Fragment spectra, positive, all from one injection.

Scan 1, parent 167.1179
120.0809 (100, C8H10N+), 167.1180 (42, precursor), 121.0843 (25), 84.9599 (20), 123.0917 (16, C7H11N2+), 103.0543 (5, C8H7+), 102.9702 (4), 138.0549 (3)
Result: Ion formula C9H15N2O+; adduct and structure open. (p = 0.96). Observed at 27 s.

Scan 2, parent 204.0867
86.0966 (100, C5H12N+), 126.0551 (51, C6H8NO2+), 84.0446 (42, C4H6NO+), 138.0550 (33, C7H8NO2+), 144.0658 (25, C6H10NO3+), 84.0810 (23, C5H10N+), 158.1180 (15), 183.0413 (13), 85.0286 (11, C4H5O2+), 60.0449 (10, C2H6NO+), 87.0998 (10), 192.0468 (10), 130.0865 (9, C6H12NO2+), 129.1025 (8)
Result: Ion formula C8H14NO5+; adduct and structure open. (p = 1.00). Observed at 25 s.

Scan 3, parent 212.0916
212.0916 (100, precursor), 112.0395 (88, C5H6NO2+), 101.0599 (70, C5H9O2+), 152.0708 (39, C8H10NO2+), 55.0548 (33, C4H7+), 86.0966 (19), 83.0493 (18, C5H7O+), 167.1184 (15), 70.0656 (12, C4H8N+), 84.0811 (12, C5H10N+), 72.0812 (12, C4H10N+), 195.1130 (9), 111.0558 (8), 168.0653 (8, C8H10NO3+)
Result: C10H14NO4+; most likely C10H13NO4 as [M+H]+. No structure assigned. (p = 0.82). Observed at 27 s.

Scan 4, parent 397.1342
127.0391 (100, C6H7O3+), 85.0286 (38, C4H5O2+), 109.0285 (29, C6H5O2+), 81.0337 (27, C5H5O+), 97.0285 (16, C5H5O2+), 69.0339 (15, C4H5O+), 99.0440 (14, C5H7O2+), 199.0602 (14, C9H11O5+), 115.0393 (12, C5H7O3+), 175.0603 (11, C7H11O5+), 157.0500 (10, C7H9O4+), 145.0498 (10, C6H9O4+), 169.0500 (9, C8H9O4+), 110.0715 (8)
Result: Best ion formula, uncertain: C15H25O12+. (p = 0.79). Observed at 23 s.

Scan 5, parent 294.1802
84.0809 (100, C5H10N+), 129.1024 (25, C6H13N2O+), 120.0809 (22, C8H10N+), 294.1821 (16, precursor), 147.1130 (11, C6H15N2O2+), 147.0763 (10), 130.0862 (8, C6H12NO2+), 277.1553 (6, C15H21N2O3+), 72.0811 (6), 130.0500 (5), 101.1073 (5, C5H13N2+), 114.1028 (5), 123.0792 (5)
Result: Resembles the [M+H]+ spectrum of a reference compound (NCCCCC(NC(=O)Cc1ccccc1)C(=O)O, m/z 265.1547); the precursor differs by +CH3N. That gives C15H23N3O3 ([M+H]+). The scaffold is a hypothesis. Observed at 27 s.

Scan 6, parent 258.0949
258.0943 (100, precursor), 70.0655 (29, C4H8N+), 84.0811 (14, C5H10N+), 72.0810 (8, C4H10N+), 86.0964 (6, C5H12N+), 129.1016 (5), 89.1076 (4), 112.0756 (3, C6H10NO+), 110.0711 (2), 111.0441 (2, C6H7O2+), 130.0859 (2, C6H12NO2+), 197.1119 (2), 146.0261 (2), 215.1387 (2)
Result: Ion formula C9H17NNaO6+; adduct and structure open. Another ion of the same compound would help confirm this. (p = 0.94). Observed at 25 s.

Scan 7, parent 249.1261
72.0811 (100, C4H10N+ valine immonium), 150.0586 (25, C5H12NO2S+), 192.9113 (11), 249.1253 (8, precursor), 84.9598 (8), 222.0442 (6), 84.0810 (6, C5H10N+), 55.0548 (6, C4H7+), 174.9001 (5), 104.0529 (4, C4H10NS+)
Result: Level 2: C10H20N2O3S | [M+H]+ | CSCCC(NC(=O)C(N)C(C)C)C(=O)O. Observed at 32 s.

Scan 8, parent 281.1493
281.1494 (100, precursor), 101.0598 (46, C5H9O2+), 55.0548 (33, C4H7+), 181.0971 (30, C9H13N2O2+), 163.0866 (24, C9H11N2O+), 135.0915 (21, C8H11N2+), 120.0809 (21, C8H10N+), 83.0493 (16, C5H7O+), 99.0441 (10, C5H7O2+), 70.0655 (5, C4H8N+), 72.0810 (4, C4H10N+), 84.0809 (4, C5H10N+), 59.0494 (3, C3H7O+), 137.1076 (3, C8H13N2+)
Result: Ion formula C14H21N2O4+; adduct and structure open. Another ion of the same compound would help confirm this. (p = 0.91). Observed at 30 s.

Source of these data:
Organism or sample type: Rattus norvegicus
Acquired on: Q Exactive
Study design: Fecal metabolomics of rats on a control or prebiotic diet, housed under normal light-dark cycles (NLD) or chronic disruption of rhythms (CDR), with sleep disruption (SD) or home cage (HC) conditions. The study asks how diet and circadian disruption change the gut metabolome.
Preparation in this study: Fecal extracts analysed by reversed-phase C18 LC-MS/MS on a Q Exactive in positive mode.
Setting: normal light-dark cycle
Material: feces
Treatment: prebiotic diet
Study: ONR Primary - Rat - fecal
